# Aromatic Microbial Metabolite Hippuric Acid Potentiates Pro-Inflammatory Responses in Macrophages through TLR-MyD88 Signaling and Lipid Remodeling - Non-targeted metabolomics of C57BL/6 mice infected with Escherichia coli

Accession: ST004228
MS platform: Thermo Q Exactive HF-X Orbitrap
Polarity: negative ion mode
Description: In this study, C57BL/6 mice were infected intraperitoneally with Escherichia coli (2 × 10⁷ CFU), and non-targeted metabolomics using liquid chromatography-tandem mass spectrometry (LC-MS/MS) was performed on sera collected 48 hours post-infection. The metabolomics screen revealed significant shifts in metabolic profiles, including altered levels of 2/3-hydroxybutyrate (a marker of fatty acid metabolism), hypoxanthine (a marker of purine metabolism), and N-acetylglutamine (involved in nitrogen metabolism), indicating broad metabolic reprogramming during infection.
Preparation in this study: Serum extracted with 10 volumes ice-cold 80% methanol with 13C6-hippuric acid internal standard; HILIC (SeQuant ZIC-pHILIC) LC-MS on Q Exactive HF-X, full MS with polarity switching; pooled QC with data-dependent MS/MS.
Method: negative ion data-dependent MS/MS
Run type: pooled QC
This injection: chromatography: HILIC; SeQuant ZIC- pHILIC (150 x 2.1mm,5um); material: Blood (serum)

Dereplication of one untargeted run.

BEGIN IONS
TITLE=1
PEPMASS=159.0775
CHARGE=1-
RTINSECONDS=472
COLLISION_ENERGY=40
61.9596 10
73.0296 13 C3H5O2- loss of C3H6N2O
82.0298 14 C4H4NO- loss of C2H7NO2
84.0454 14 C4H6NO- loss of C2H5NO2
85.0405 9 C3H5N2O- loss of C3H6O2
97.0659 31
113.0719 9 C5H9N2O- loss of CH2O2
115.0765 86
115.0869 17 C5H11N2O- loss of CO2
128.0357 18 C5H6NO3- loss of CH5N
141.0668 100 C6H9N2O2- loss of H2O
141.8893 9
159.0781 33 C6H11N2O3- (precursor)
END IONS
Ion formula C6H11N2O3-; adduct and structure open.

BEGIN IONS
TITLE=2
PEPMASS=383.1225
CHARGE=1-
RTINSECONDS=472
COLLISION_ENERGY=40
61.0768 4
72.0090 7 C2H2NO2-
106.0424 5
107.0502 5
119.0502 16 C8H7O-
149.9772 4
163.0404 23 C9H7O3-
180.0667 100 C9H10NO3-
202.0489 39 C9H9NNaO3-
300.3306 4
331.0545 4
333.1743 4
383.1237 42 C18H20N2NaO6- (precursor)
END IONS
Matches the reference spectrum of Tyrosine. Formula C9H11NO3, ion [2M+Na-2H]-, structure NC(Cc1ccc(O)cc1)C(=O)O.

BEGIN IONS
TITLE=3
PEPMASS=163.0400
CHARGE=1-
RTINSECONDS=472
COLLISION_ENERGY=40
57.0343 3
59.0136 6 C2H3O2-
70.9477 2
71.0136 4 C3H3O2- loss of C6H4O
73.0114 3
83.0132 3
89.0428 4
101.0247 12
113.0242 6 C5H5O3- loss of C4H2
116.9209 25
119.0502 100 C8H7O- loss of CO2
133.0658 10
135.0449 3
135.0820 3
139.8557 3
145.8908 11
147.0289 3
163.0402 14 C9H7O3- (precursor)
END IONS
Ion C9H7O3-, likely [M-H]- of C9H8O3; structure open.

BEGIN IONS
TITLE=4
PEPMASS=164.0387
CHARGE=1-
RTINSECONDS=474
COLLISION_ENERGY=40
60.9750 19 CHOS-
63.9624 81
72.0091 53 C2H2NO2- loss of C3H8OS
76.9702 84 CHO2S- loss of C4H9NO
79.9573 87
100.0407 97 C4H6NO2- loss of CH4OS
117.9192 61
120.0449 30
120.0539 54
147.0457 84
164.0378 100 C5H10NO3S- (precursor)
END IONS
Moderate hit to Methionine sulfoxide, CS(=O)CCC(N)C(=O)O; C5H11NO3S as [M-H]-. The formula is firmer than the structure.

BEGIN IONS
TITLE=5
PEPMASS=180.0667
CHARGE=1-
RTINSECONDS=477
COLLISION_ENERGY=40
72.0091 22 C2H2NO2-
74.0247 3 C2H4NO2- glycinate
93.0345 16 C6H5O- loss of C3H5NO2
106.0421 3
119.0502 54 C8H7O- loss of CH3NO2
134.0611 2 C8H8NO- loss of CH2O2
136.0767 2 C8H10NO- loss of CO2
163.0402 71 C9H7O3- loss of NH3
180.0668 100 C9H10NO3- (precursor)
END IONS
[M-H]- of Tyrosine (C9H11NO3); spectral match. c1(CC(N)C(=O)O)ccc(O)cc1

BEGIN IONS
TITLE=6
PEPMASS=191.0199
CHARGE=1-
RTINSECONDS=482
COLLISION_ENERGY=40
55.0187 4
57.0344 15 C3H5O-
59.0137 16 C2H3O2-
67.0189 5
71.0138 25 C3H3O2-
72.9928 4 C2HO3-
73.0294 3 C3H5O2-
83.0137 7 C4H3O2-
85.0296 7 C4H5O2-
87.0087 100 C3H3O3-
89.0244 5
99.0088 12 C4H3O3- loss of C2H4O4
99.9257 21
101.0244 19
111.0088 10
117.0198 3
129.0194 19 C5H5O4- loss of CH2O3
157.9994 2
191.0202 2 C6H7O7- (precursor)
END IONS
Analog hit: 2-keto-3-deoxy-d-gluconic acid | O=C(O)C(=O)CC(O)C(O)CO | [M-H]- | delta +13.9793 | +O -H2. Likely C6H8O7, observed as [M-H]-. The scaffold is a hypothesis.

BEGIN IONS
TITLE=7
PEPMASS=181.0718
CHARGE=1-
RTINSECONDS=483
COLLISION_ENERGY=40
55.0186 4 C3H3O-
59.0137 59 C2H3O2-
69.0345 2 C4H5O-
71.0139 59 C3H3O2-
71.0776 2
72.9936 1
73.0295 21 C3H5O2-
78.9588 4
83.0137 5 C4H3O2- loss of C2H10O4
85.0295 10 C4H5O2- loss of C2H8O4
89.0245 39 C3H5O3- loss of C3H8O3
97.0292 2 C5H5O2- loss of CH8O4
101.0244 48 C4H5O3- loss of C2H8O3
113.0244 7 C5H5O3- loss of CH8O3
115.0398 3 C5H7O3- loss of CH6O3
119.0347 6 C4H7O4- loss of C2H6O2
120.0536 5
131.0344 3 C5H7O4- loss of CH6O2
163.0615 7 C6H11O5- loss of H2O
164.0433 8
181.0717 100 C6H13O6- (precursor)
END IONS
Level 3: C6H14O6 | [M-H]- | Mannitol or isomer | OCC(O)C(O)C(O)C(O)CO

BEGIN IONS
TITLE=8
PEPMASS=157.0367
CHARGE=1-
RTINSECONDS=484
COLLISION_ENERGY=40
59.0248 7
71.0251 11 C2H3N2O- loss of C2H2N2O2
78.9589 14
97.0044 100 C3HN2O2- loss of CH4N2O
114.0309 79 C3H4N3O2- loss of HNCO
140.0110 5 C4H2N3O3- loss of NH3
157.0372 6 C4H5N4O3- (precursor)
END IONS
[M-H]-, C4H6N4O3, N=C(O)NC1N=C(O)N=C1O, Allantoin [level 2] Alternative with the same formula: allantonin (NC(=O)Nc1[nH]c(=O)[nH]c1O).

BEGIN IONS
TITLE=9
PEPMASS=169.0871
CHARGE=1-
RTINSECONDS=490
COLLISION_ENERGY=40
59.0138 9 C2H3O2-
71.0140 4 C3H3O2- loss of C6H10O
73.0390 4
76.9697 5
78.9591 4
81.9533 4
84.0857 5
119.0664 5
125.0972 100 C8H13O- loss of CO2
127.0760 5 C7H11O2- loss of C2H2O
END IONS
Ion C9H13O3-, likely [M-H]- of C9H14O3; structure open.
Ranked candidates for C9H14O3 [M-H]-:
  CC(=O)C1CC(C(=O)O)C1(C)C 0.13
  other 0.87

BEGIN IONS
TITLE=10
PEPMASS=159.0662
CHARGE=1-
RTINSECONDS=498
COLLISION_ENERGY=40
59.0138 45 C2H3O2-
62.9641 15
71.0136 38 C3H3O2- loss of C4H8O2
73.0294 11 C3H5O2- loss of C4H6O2
87.0452 51 C4H7O2- loss of C3H4O2
95.0504 12 C6H7O- loss of CH2O2 + H2O
97.0661 52 C6H9O- loss of CH2O3
113.0606 13 C6H9O2- loss of CH2O2
115.0766 68 C6H11O2- loss of CO2
138.0855 9
159.0666 100 C7H11O4- (precursor)
END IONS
Ion formula C7H11O4-; adduct and structure open.

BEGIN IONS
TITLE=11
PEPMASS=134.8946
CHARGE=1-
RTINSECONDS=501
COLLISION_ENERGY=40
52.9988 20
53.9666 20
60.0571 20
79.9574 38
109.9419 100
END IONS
No confident match or formula.

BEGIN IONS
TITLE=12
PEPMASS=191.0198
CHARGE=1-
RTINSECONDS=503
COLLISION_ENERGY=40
55.0187 3
57.0344 12 C3H5O-
59.0137 16 C2H3O2-
67.0190 3
71.0138 22 C3H3O2-
72.9930 2 C2HO3-
73.0293 3 C3H5O2-
75.0088 1
83.0141 7 C4H3O2-
85.0293 4 C4H5O2-
87.0088 100 C3H3O3-
89.0245 7
99.0087 10 C4H3O3- loss of C2H4O4
99.9258 9
101.0244 15
103.0036 2
111.0089 6
117.0187 2
129.0193 9 C5H5O4- loss of CH2O3
147.0303 3
172.9911 2
END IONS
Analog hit: 2-keto-3-deoxy-d-gluconic acid | O=C(O)C(=O)CC(O)C(O)CO | [M-H]- | delta +13.9793 | +O -H2. Formula C6H8O7, [M-H]-. Most simply CH2 oxidized to a carbonyl, position undetermined. The scaffold is a hypothesis.

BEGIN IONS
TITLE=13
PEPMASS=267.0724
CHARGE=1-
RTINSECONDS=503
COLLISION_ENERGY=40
57.0344 9 C3H5O-
59.0138 10 C2H3O2-
71.0141 15 C3H3O2-
75.0087 24 C2H3O3-
85.0294 30 C4H5O2-
89.0243 5 C3H5O3-
90.9239 5
91.0405 7 C3H7O3-
98.9557 5
99.0086 8 C4H3O3-
113.0242 20 C5H5O3-
267.0726 100 C9H15O9- (precursor)
END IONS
Ion C9H15O9-, likely [M-H]- of C9H16O9; structure open.
Ranked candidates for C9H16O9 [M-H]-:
  O=C(O)C1OC(OCC(O)CO)C(O)C(O)C1O (in silico) 0.06
  O=C(O)C1OC(C(O)C(O)CO)C(O)C(O)C1O 0.05
  O=C(O)C1OC(OC(CO)CO)C(O)C(O)C1O (in silico) 0.04
  other 0.85

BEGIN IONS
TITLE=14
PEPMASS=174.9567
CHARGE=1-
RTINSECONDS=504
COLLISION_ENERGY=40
59.0137 15
62.9642 2
71.0139 17
72.9931 2
73.0294 1
78.9591 48 O3P- loss of CH5O3P
80.9168 7
85.0299 1
87.0087 40
90.9235 2
92.9748 2
115.0037 52
156.9461 100 CH3O5P2- loss of H2O
174.9568 22 CH5O6P2- (precursor)
END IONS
Ion CH5O6P2-, likely [M-H]- of CH6O6P2; structure open.
Ranked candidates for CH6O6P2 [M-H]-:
  Medronic acid, O=P(O)(O)CP(=O)(O)O 0.54
  [hydroxy(hydroxymethyl)phosphoryl]phosphonic acid, O=P(O)(O)P(=O)(O)CO 0.04
  other 0.42

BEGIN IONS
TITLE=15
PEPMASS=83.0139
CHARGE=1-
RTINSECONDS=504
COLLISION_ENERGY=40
53.9743 30
55.0187 100 C3H3O- loss of CO
58.9696 26
83.0140 60 C4H3O2- (precursor)
END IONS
Ion C4H3O2-, likely [M-H]- of C4H4O2; structure open.
Ranked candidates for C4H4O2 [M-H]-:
  Penitricin D, C=C1C(=O)C1O 0.23
  2(5H)-Furanone, O=C1C=CCO1 0.06
  2-methylideneoxetan-3-one, C=C1OCC1=O 0.03
  other 0.68

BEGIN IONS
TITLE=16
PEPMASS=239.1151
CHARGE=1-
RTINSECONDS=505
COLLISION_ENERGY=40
58.0296 33 C2H4NO-
59.0137 3
71.0137 4
72.0089 3
85.0658 5
87.0563 7 C3H7N2O-
89.0244 3
113.0244 4
115.9207 3
118.9807 10
126.0925 27
148.9909 11
151.0511 12 C7H7N2O2- loss of C3H8N2O
154.9477 3
160.8930 3
166.0987 19 C8H12N3O- loss of C2H3NO2
168.0779 100 C7H10N3O2- loss of C3H5NO
195.1238 5
207.0431 3
223.0288 15
228.7557 4
239.1152 75 C10H15N4O3- (precursor)
END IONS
Tentative: Anserine (C10H16N4O3, [M-H]-), Cn1cncc1CC(N=C(O)CCN)C(=O)O, or a close isomer.

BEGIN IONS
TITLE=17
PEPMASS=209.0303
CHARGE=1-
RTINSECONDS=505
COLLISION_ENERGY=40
57.0344 18 C3H5O-
59.0138 16 C2H3O2-
71.0139 10 C3H3O2-
85.0104 22
87.0087 100 C3H3O3-
111.0087 9 C5H3O3- loss of CH6O5
127.0207 58
129.0199 23 C5H5O4- loss of CH4O4
147.0302 9 C5H7O5- loss of CH2O3
185.9338 7
190.8486 15
END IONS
Ion C6H9O8-, likely [M-H]- of C6H10O8; structure open.
Ranked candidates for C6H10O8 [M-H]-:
  Mucic acid, O=C(O)C(O)C(O)C(O)C(O)C(=O)O 0.20
  2-hydroxy-2-(1,2,3-trihydroxypropyl)propanedioic acid, O=C(O)C(O)(C(=O)O)C(O)C(O)CO 0.03
  2,3-dihydroxy-2,3-bis(hydroxymethyl)butanedioic acid, O=C(O)C(O)(CO)C(O)(CO)C(=O)O 0.03
  other 0.74

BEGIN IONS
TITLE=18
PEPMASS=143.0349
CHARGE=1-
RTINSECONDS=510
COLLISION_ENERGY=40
69.0344 64 C4H5O- loss of C2H2O3
71.0140 100 C3H3O2- loss of C3H4O2
85.0296 98 C4H5O2- loss of C2H2O2
110.9772 68
END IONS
Ion formula C6H7O4-; adduct and structure open.

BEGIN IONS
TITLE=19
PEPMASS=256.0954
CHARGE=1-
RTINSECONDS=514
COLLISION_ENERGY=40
78.9590 100 O3P- metaphosphate
96.9694 3 H2O4P- dihydrogen phosphate
152.9958 15 C3H6O5P- glycerophosphate minus water
162.1844 1
171.0066 8 C3H8O6P- loss of C5H11N
182.0588 27 C5H13NO4P- loss of C3H6O2
234.2034 1
256.0958 67 C8H19NO6P- (precursor)
END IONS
Level 2: Glycero-3-phosphocholine | C8H20NO6P | [M-H]- | C[N+](C)(C)CCOP(=O)([O-])OCC(O)CO

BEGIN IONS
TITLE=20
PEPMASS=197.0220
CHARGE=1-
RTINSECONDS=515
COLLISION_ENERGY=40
75.0086 2
78.9590 85 O3P-
96.9695 5 H2O4P-
97.0660 1
99.9257 1
122.9853 31 C2H4O4P- loss of C3H6O2
150.9803 3
152.9958 100 C3H6O5P- loss of C2H4O
160.8082 1
178.8929 15
179.9009 2
182.0737 2
197.0224 28 C5H10O6P- (precursor)
END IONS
Ion formula C5H10O6P-; adduct and structure open.

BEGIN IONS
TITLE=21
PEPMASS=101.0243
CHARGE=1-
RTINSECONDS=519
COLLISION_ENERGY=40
55.0188 100 C3H3O- loss of CH2O2
73.0293 48 C3H5O2- loss of CO
75.9571 24
END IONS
Ion formula C4H5O3-; adduct and structure open.

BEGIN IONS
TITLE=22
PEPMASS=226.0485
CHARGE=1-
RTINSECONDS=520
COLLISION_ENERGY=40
59.0138 6 C2H3O2-
71.0139 2
78.9590 100 O3P-
81.9533 2
89.0245 4
96.9695 14 H2O4P-
100.9166 2
119.0351 2
119.9760 2
121.9720 3
121.9918 2
123.9878 4
152.0118 14 C3H7NO4P- loss of C3H6O2
152.9958 15 C3H6O5P- loss of C3H7NO
171.0065 48 C3H8O6P- loss of C3H5N
226.0490 39 C6H13NO6P- (precursor)
END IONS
Ion formula C6H13NO6P-; adduct and structure open.

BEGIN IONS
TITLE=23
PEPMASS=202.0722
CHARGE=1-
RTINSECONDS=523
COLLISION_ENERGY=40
58.0295 6 C2H4NO-
59.0134 6 C2H3O2-
60.0141 5
65.9315 4
68.0507 4 C4H6N-
96.0457 7 C5H6NO-
98.0611 17 C5H8NO-
102.9415 4
114.0923 17 C6H12NO- loss of C2O4
116.0717 47 C5H10NO2- loss of C3H2O3
140.0720 25 C7H10NO2- loss of CH2O3
142.0510 76 C6H8NO3- loss of C2H4O2
158.0822 19 C7H12NO3- loss of CO2
160.0616 64 C6H10NO4- loss of C2H2O
165.1134 4
184.0615 11 C8H10NO4- loss of H2O
202.0723 100 C8H12NO5- (precursor)
END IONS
Ion formula C8H12NO5-; adduct and structure open.

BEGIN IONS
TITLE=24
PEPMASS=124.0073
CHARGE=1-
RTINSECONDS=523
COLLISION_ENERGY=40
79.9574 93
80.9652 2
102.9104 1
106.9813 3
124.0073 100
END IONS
C2H7NO3S, seen as [M-H]-; assigned to Taurine, NCCS(=O)(=O)O.
Ranked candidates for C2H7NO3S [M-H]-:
  Taurine, NCCS(=O)(=O)O 0.93
  other 0.07

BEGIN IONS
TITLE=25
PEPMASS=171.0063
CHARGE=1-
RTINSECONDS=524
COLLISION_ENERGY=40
78.9591 100 O3P- loss of C3H8O3
96.9601 7
96.9696 7 H2O4P- loss of C3H6O2
127.0765 2
171.0068 11 C3H8O6P- (precursor)
END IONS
Ion C3H8O6P-, likely [M-H]- of C3H9O6P; structure open.
Ranked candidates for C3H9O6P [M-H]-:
  Glycerol 3-phosphate, O=P(O)(O)OCC(O)CO 0.27
  Glycerol 2-phosphate, O=P(O)(O)OC(CO)CO 0.23
  other 0.50
